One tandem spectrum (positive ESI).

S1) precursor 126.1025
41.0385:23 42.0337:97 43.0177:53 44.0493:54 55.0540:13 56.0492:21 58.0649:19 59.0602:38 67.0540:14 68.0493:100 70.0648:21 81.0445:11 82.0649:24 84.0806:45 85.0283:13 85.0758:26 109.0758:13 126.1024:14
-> Ion formula C6H12N3+; adduct and structure open. Estimated probability 0.99. Observed at 15.7 min. CE 35.
Fragment ions: 126.1024 precursor; 109.0758 C6H9N2+; 85.0758 C4H9N2+; 84.0806 C5H10N+; 82.0649 C5H8N+; 81.0445 C4H5N2+; 70.0648 C4H8N+; 68.0493 C4H6N+; 67.0540 C5H7+; 59.0602 C2H7N2+; 58.0649 C3H8N+; 56.0492 C3H6N+; 55.0540 C4H7+; 44.0493 C2H6N+; 42.0337 C2H4N+; 41.0385 C3H5+

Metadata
Source: Homo sapiens
Mass spectrometer: Thermo Orbitrap Fusion Lumos Tribrid
Study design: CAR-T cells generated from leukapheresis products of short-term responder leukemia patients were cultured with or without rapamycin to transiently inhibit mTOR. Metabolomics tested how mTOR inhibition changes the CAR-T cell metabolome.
Run details: material: CAR-T cells; method: reversed-phase positive mode; health: leukemia, short-term responder to CD19 CAR T therapy; treatment: rapamycin (mTOR inhibitor); outcome: Short term responders
Title: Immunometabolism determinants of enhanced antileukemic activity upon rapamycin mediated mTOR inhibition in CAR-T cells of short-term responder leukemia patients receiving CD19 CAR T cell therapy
